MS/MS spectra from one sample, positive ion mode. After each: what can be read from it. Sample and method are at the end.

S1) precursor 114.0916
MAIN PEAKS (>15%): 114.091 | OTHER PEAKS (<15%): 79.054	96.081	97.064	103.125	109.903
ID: The ion is C6H12NO+. It comes off at 0.5 min.
Annotated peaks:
79.054 = C6H7+ (H2O + NH3 lost)
96.081 = C6H10N+ (H2O lost)
97.064 = C6H9O+ (NH3 lost)
114.091 = precursor

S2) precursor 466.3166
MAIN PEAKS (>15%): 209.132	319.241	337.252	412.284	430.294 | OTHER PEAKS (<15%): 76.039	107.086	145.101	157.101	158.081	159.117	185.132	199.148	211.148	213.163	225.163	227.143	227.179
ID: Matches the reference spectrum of glycocholic acid. Formula C26H43NO6, ion [M+H]+, structure CC(CCC(=O)NCC(=O)O)C1CCC2C3C(O)CC4CC(O)CCC4(C)C3CC(O)C12C. Class: Steroids and steroid derivatives. It comes off at 0.6 min.
Annotated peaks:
76.039 = C2H6NO2+
107.086 = C8H11+
145.101 = C11H13+
157.101 = C12H13+
158.081 = C7H12NO3+
159.117 = C12H15+
185.132 = C14H17+
199.148 = C15H19+
209.132 = C16H17+
211.148 = C16H19+
213.163 = C16H21+
225.163 = C17H21+
227.143 = C16H19O+
227.179 = C17H23+
319.241 = C24H31+ (C2H13NO6 lost)
337.252 = C24H33O+ (C2H11NO5 lost)
412.284 = C26H38NO3+ (3 H2O lost)
430.294 = C26H40NO4+ (2 H2O lost)

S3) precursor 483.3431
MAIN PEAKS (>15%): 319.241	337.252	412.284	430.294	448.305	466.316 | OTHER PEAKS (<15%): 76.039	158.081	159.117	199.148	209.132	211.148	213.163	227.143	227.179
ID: Tentative: glycocholic acid (C26H43NO6, [M+NH4]+), CC(CCC(=O)NCC(=O)O)C1CCC2C3C(O)CC4CC(O)CCC4(C)C3CC(O)C12C, or a close isomer. Compound class: Steroids and steroid derivatives. It comes off at 0.6 min.
Annotated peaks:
76.039 = C2H6NO2+
158.081 = C7H12NO3+
159.117 = C12H15+
199.148 = C15H19+
209.132 = C16H17+
211.148 = C16H19+
213.163 = C16H21+
227.143 = C16H19O+
227.179 = C17H23+
319.241 = C24H31+ (C2H16N2O6 lost)
337.252 = C24H33O+ (C2H14N2O5 lost)
412.284 = C26H38NO3+ (H9NO3 lost)
430.294 = C26H40NO4+ (2 H2O + NH3 lost)

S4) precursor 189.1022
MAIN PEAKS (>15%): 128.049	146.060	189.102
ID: Likely formula C11H12N2O ([M+H]+, ion C11H13N2O+). It comes off at 0.7 min.
Annotated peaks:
128.049 = C9H6N+ (C2H7NO lost)
146.060 = C9H8NO+ (C2H5N lost)
189.102 = precursor

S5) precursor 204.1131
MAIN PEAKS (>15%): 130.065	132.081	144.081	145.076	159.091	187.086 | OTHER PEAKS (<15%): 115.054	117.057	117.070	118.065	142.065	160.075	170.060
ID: [M+H]+ of tryptophanamide (C11H13N3O); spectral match. NC(=O)C(N)Cc1c[nH]c2ccccc12 No standard was run, so an isomer is possible. It comes off at 0.7 min.
Annotated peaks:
115.054 = C9H7+ (C2H7N3O lost)
117.070 = C9H9+ (C2H5N3O lost)
118.065 = C8H8N+ (C3H6N2O lost)
130.065 = C9H8N+ indolylmethyl (quinolinium)
132.081 = C9H10N+ (C2H4N2O lost)
142.065 = C10H8N+ (CH6N2O lost)
144.081 = C10H10N+ (CH4N2O lost)
145.076 = C9H9N2+ (C2H5NO lost)
159.091 = C10H11N2+ tryptophan immonium
160.075 = C10H10NO+ (CH4N2 lost)
187.086 = C11H11N2O+ (NH3 lost)

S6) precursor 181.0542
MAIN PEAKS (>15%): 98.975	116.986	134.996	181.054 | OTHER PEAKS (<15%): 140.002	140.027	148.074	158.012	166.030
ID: No confident match or formula. It comes off at 0.7 min.

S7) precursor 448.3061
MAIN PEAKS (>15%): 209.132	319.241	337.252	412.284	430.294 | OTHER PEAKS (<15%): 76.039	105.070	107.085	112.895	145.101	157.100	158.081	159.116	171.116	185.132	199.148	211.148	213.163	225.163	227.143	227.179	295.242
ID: The ion is C26H42NO5+. It comes off at 0.7 min.
Annotated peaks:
76.039 = C2H6NO2+
105.070 = C8H9+
107.085 = C8H11+
145.101 = C11H13+
157.100 = C12H13+
158.081 = C7H12NO3+
159.116 = C12H15+
171.116 = C13H15+
185.132 = C14H17+
199.148 = C15H19+
209.132 = C16H17+
211.148 = C16H19+
213.163 = C16H21+
225.163 = C17H21+
227.143 = C16H19O+
227.179 = C17H23+
295.242 = C22H31+ (C4H11NO5 lost)
319.241 = C24H31+ (C2H11NO5 lost)
337.252 = C24H33O+ (C2H9NO4 lost)
412.284 = C26H38NO3+ (2 H2O lost)
430.294 = C26H40NO4+ (H2O lost)

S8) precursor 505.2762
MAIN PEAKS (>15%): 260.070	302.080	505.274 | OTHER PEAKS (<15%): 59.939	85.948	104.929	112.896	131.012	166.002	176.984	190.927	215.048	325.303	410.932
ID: Unknown. It comes off at 0.8 min.

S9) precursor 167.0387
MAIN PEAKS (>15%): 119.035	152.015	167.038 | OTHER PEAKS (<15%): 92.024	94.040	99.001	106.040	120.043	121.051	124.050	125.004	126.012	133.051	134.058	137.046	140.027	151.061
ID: [M+H]+, C6H6N4S, CSc1ncnc2[nH]cnc12, Thiopurine s-methylether [level 2]. It comes off at 0.8 min.
Annotated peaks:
94.040 = C4H4N3+ (C2H3NS lost)
99.001 = C3H3N2S+ (C3H4N2 lost)
106.040 = C5H4N3+ (CH3NS lost)
119.035 = C5H3N4+ (CH4S lost)
121.051 = C5H5N4+ (CH2S lost)
125.004 = C4H3N3S+•
126.012 = C4H4N3S+ (C2H3N lost)
133.051 = C6H5N4+ (H2S lost)
134.058 = C6H6N4+•
140.027 = C5H6N3S+ (HCN lost)
152.015 = C5H4N4S+•
167.038 = precursor

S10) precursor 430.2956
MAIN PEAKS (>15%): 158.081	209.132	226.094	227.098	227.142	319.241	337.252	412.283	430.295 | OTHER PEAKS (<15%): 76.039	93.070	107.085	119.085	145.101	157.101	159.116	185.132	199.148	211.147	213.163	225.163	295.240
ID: The ion is C26H40NO4+. Co-elutes with S7, which gives this ion as a fragment: possibly formed in the source. It comes off at 0.8 min.
Annotated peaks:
76.039 = C2H6NO2+
93.070 = C7H9+
107.085 = C8H11+
119.085 = C9H11+
145.101 = C11H13+
157.101 = C12H13+
158.081 = C7H12NO3+
159.116 = C12H15+
185.132 = C14H17+
199.148 = C15H19+
209.132 = C16H17+
211.147 = C16H19+
213.163 = C16H21+
225.163 = C17H21+
227.142 = C16H19O+
319.241 = C24H31+ (C2H9NO4 lost)
337.252 = C24H33O+ (C2H7NO3 lost)
412.283 = C26H38NO3+ (H2O lost)
430.295 = precursor

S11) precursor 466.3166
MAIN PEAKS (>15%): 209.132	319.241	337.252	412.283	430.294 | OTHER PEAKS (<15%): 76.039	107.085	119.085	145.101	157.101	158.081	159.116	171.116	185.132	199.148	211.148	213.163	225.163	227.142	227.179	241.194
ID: C26H43NO6, seen as [M+H]+. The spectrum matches glycocholic acid, CC(CCC(=O)NCC(=O)O)C1CCC2C3C(O)CC4CC(O)CCC4(C)C3CC(O)C12C (MSI level 2). It comes off at 0.8 min.
Annotated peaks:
76.039 = C2H6NO2+
107.085 = C8H11+
119.085 = C9H11+
145.101 = C11H13+
157.101 = C12H13+
158.081 = C7H12NO3+
159.116 = C12H15+
171.116 = C13H15+
185.132 = C14H17+
199.148 = C15H19+
209.132 = C16H17+
211.148 = C16H19+
213.163 = C16H21+
225.163 = C17H21+
227.142 = C16H19O+
227.179 = C17H23+
241.194 = C18H25+
319.241 = C24H31+ (C2H13NO6 lost)
337.252 = C24H33O+ (C2H11NO5 lost)
412.283 = C26H38NO3+ (3 H2O lost)
430.294 = C26H40NO4+ (2 H2O lost)

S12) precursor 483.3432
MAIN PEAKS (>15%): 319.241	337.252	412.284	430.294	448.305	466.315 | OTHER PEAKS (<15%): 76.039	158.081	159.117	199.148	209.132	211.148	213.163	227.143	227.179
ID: Formula C26H43NO6, ion [M+NH4]+. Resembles glycocholic acid (CC(CCC(=O)NCC(=O)O)C1CCC2C3C(O)CC4CC(O)CCC4(C)C3CC(O)C12C) but not peak for peak; possibly an isomer. It comes off at 0.8 min.
Annotated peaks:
76.039 = C2H6NO2+
158.081 = C7H12NO3+
159.117 = C12H15+
199.148 = C15H19+
209.132 = C16H17+
211.148 = C16H19+
213.163 = C16H21+
227.143 = C16H19O+
227.179 = C17H23+
319.241 = C24H31+ (C2H16N2O6 lost)
337.252 = C24H33O+ (C2H14N2O5 lost)
412.284 = C26H38NO3+ (H9NO3 lost)
430.294 = C26H40NO4+ (2 H2O + NH3 lost)

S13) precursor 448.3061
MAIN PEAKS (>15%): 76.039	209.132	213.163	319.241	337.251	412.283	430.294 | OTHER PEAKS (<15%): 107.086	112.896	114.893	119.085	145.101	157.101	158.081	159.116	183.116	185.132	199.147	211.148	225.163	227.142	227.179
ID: The ion is C26H42NO5+. Likely class: Steroids and steroid derivatives. Co-elutes with S12, which gives this ion as a fragment: possibly formed in the source. It comes off at 0.8 min.
Annotated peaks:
76.039 = C2H6NO2+
107.086 = C8H11+
119.085 = C9H11+
145.101 = C11H13+
157.101 = C12H13+
158.081 = C7H12NO3+
159.116 = C12H15+
183.116 = C14H15+
185.132 = C14H17+
199.147 = C15H19+
209.132 = C16H17+
211.148 = C16H19+
213.163 = C16H21+
225.163 = C17H21+
227.142 = C16H19O+
227.179 = C17H23+
319.241 = C24H31+ (C2H11NO5 lost)
337.251 = C24H33O+ (C2H9NO4 lost)
412.283 = C26H38NO3+ (2 H2O lost)
430.294 = C26H40NO4+ (H2O lost)

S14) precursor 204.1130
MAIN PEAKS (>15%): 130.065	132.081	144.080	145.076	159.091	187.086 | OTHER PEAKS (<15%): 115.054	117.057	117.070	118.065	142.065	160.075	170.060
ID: Neutral formula C11H13N3O ([M+H]+); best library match tryptophanamide, SMILES NC(=O)C(N)Cc1c[nH]c2ccccc12. Belongs to Organoheterocyclic compounds > Indoles and derivatives. It comes off at 0.9 min.
Annotated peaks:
115.054 = C9H7+ (C2H7N3O lost)
117.070 = C9H9+ (C2H5N3O lost)
118.065 = C8H8N+ (C3H6N2O lost)
130.065 = C9H8N+ indolylmethyl (quinolinium)
132.081 = C9H10N+ (C2H4N2O lost)
142.065 = C10H8N+ (CH6N2O lost)
144.080 = C10H10N+ (CH4N2O lost)
145.076 = C9H9N2+ (C2H5NO lost)
159.091 = C10H11N2+ tryptophan immonium
160.075 = C10H10NO+ (CH4N2 lost)
187.086 = C11H11N2O+ (NH3 lost)

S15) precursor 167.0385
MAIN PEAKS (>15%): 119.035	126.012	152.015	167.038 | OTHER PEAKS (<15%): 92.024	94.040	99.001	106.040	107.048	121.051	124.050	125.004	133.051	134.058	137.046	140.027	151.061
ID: Putatively Thiopurine s-methylether (C6H6N4S, [M+H]+): n1c[nH]c2ncnc(SC)c12. It comes off at 0.9 min.
Annotated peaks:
92.024 = C4H2N3+ (C2H5NS lost)
94.040 = C4H4N3+ (C2H3NS lost)
99.001 = C3H3N2S+ (C3H4N2 lost)
106.040 = C5H4N3+ (CH3NS lost)
119.035 = C5H3N4+ (CH4S lost)
121.051 = C5H5N4+ (CH2S lost)
125.004 = C4H3N3S+•
126.012 = C4H4N3S+ (C2H3N lost)
133.051 = C6H5N4+ (H2S lost)
134.058 = C6H6N4+•
140.027 = C5H6N3S+ (HCN lost)
152.015 = C5H4N4S+•
167.038 = precursor

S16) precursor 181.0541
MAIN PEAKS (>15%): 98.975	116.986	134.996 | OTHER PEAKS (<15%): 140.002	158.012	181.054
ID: No annotation. It comes off at 0.9 min.

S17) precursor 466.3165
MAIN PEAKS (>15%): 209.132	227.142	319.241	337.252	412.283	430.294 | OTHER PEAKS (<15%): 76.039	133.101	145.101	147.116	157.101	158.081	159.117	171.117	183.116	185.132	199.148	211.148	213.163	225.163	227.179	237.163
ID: Neutral formula C26H43NO6 ([M+H]+); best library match glycocholic acid, SMILES CC(CCC(=O)NCC(=O)O)C1CCC2C3C(O)CC4CC(O)CCC4(C)C3CC(O)C12C. Compound class: Lipids and lipid-like molecules > Steroids and steroid derivatives. It comes off at 0.9 min.
Annotated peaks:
76.039 = C2H6NO2+
133.101 = C10H13+
145.101 = C11H13+
147.116 = C11H15+
157.101 = C12H13+
158.081 = C7H12NO3+
159.117 = C12H15+
171.117 = C13H15+
183.116 = C14H15+
185.132 = C14H17+
199.148 = C15H19+
209.132 = C16H17+
211.148 = C16H19+
213.163 = C16H21+
225.163 = C17H21+
227.142 = C16H19O+
227.179 = C17H23+
237.163 = C18H21+
319.241 = C24H31+ (C2H13NO6 lost)
337.252 = C24H33O+ (C2H11NO5 lost)
412.283 = C26H38NO3+ (3 H2O lost)
430.294 = C26H40NO4+ (2 H2O lost)

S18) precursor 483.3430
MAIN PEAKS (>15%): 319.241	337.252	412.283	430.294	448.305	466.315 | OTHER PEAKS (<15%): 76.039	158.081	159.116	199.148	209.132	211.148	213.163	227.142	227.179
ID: Level 3: C26H43NO6 | [M+NH4]+ | glycocholic acid or isomer | CC(CCC(=O)NCC(=O)O)C1CCC2C3C(O)CC4CC(O)CCC4(C)C3CC(O)C12C. Class: Steroids and steroid derivatives. It comes off at 0.9 min.
Annotated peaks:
76.039 = C2H6NO2+
158.081 = C7H12NO3+
159.116 = C12H15+
199.148 = C15H19+
209.132 = C16H17+
211.148 = C16H19+
213.163 = C16H21+
227.142 = C16H19O+
227.179 = C17H23+
319.241 = C24H31+ (C2H16N2O6 lost)
337.252 = C24H33O+ (C2H14N2O5 lost)
412.283 = C26H38NO3+ (H9NO3 lost)
430.294 = C26H40NO4+ (2 H2O + NH3 lost)

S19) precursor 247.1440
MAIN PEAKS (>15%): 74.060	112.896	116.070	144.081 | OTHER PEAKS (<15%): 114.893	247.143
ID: The ion is C14H19N2O2+. Likely class: Indoles and derivatives. It comes off at 0.9 min.
Annotated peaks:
74.060 = C3H8NO+ (C11H11NO lost)
116.070 = C5H10NO2+ (C9H9N lost)
144.081 = C10H10N+ (C4H9NO2 lost)
247.143 = precursor

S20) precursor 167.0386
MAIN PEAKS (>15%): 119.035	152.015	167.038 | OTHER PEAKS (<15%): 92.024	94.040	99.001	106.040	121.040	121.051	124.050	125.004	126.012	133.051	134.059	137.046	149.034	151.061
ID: Level 2: Thiopurine s-methylether | C6H6N4S | [M+H]+ | CSc1ncnc2[nH]cnc12. Compound class: Imidazopyrimidines. It comes off at 0.9 min.
Annotated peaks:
94.040 = C4H4N3+ (C2H3NS lost)
99.001 = C3H3N2S+ (C3H4N2 lost)
106.040 = C5H4N3+ (CH3NS lost)
119.035 = C5H3N4+ (CH4S lost)
121.051 = C5H5N4+ (CH2S lost)
125.004 = C4H3N3S+•
126.012 = C4H4N3S+ (C2H3N lost)
133.051 = C6H5N4+ (H2S lost)
134.059 = C6H6N4+•
152.015 = C5H4N4S+•
167.038 = precursor

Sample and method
Instrument: Thermo Fusion
Method: positive ion mode
Material: metabolite standards
Run type: standard
Study: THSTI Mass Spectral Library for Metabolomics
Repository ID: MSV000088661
